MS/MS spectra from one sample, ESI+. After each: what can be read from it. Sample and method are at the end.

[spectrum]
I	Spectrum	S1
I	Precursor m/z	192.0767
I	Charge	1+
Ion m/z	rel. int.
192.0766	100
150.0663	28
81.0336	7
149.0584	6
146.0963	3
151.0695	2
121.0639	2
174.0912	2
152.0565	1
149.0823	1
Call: Likely formula C9H9N3O2 ([M+H]+, ion C9H10N3O2+). Confidence 0.88. tR 40 s.
Structure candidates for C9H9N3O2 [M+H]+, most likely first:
- CC(=O)Cc1cnc2cc[nH]c(=O)n12 (in silico), p=0.14
- N-(2-oxo-1,3-dihydrobenzimidazol-5-yl)acetamide, CC(=O)Nc1ccc2[nH]c(=O)[nH]c2c1, p=0.03
- other, p=0.83

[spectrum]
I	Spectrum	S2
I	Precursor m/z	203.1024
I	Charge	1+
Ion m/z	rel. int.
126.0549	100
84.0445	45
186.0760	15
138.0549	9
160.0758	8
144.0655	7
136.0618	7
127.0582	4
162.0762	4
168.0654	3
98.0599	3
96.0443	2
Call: Ion formula C8H15N2O4+; adduct and structure open. Confidence 0.99. tR 41 s.

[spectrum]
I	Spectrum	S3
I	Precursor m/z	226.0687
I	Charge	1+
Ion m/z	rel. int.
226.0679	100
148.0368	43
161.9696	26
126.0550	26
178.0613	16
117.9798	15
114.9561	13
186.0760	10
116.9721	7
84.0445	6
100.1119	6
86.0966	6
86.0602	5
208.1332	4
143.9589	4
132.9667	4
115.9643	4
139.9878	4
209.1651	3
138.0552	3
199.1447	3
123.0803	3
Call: Ion formula C8H13NNaO5+; adduct and structure open. This ion alone may not settle the call. Confidence 0.98. tR 42 s.

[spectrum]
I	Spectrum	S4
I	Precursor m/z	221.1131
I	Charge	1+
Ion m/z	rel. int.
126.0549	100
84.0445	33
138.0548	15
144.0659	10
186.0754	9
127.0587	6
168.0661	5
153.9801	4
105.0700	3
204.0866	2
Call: Ion formula C8H17N2O5+; adduct and structure open. Confidence 1.00. tR 42 s.
Structure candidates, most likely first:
- 2-acetamido-2-deoxy-beta-d-glucosylamine, CC(=O)NC1C(N)OC(CO)C(O)C1O as [M+H]+, p=0.22
- CC(=O)NC1C2OCC(O2)C(O)C1O as [M+NH4]+, p=0.12
- CC(=O)NC1C(O)OC2COC1C2O as [M+NH4]+, p=0.04
- 2-Acetamidoglucal, CC(=O)NC1=COC(CO)C(O)C1O as [M+NH4]+, p=0.04
- other, p=0.58

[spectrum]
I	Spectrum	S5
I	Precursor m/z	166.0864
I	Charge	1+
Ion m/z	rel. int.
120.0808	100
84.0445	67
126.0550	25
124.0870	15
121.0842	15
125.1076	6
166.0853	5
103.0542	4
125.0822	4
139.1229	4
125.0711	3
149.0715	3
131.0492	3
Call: Likely formula C9H11NO2 ([M+H]+, ion C9H12NO2+). Confidence 0.99. tR 43 s.
Structure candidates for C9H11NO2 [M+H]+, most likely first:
- Phenylalanine, NC(Cc1ccccc1)C(=O)O, p=0.44
- other, p=0.56

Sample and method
Source: Homo sapiens
Instrument: Q Exactive
Run details: clinical group: cystic fibrosis; aspergillus reads: absent; material: sputum; treatment: tobramycin; extract: methanol, then water/methanol 4:1; method: HILIC positive DDA Q Exactive
Title: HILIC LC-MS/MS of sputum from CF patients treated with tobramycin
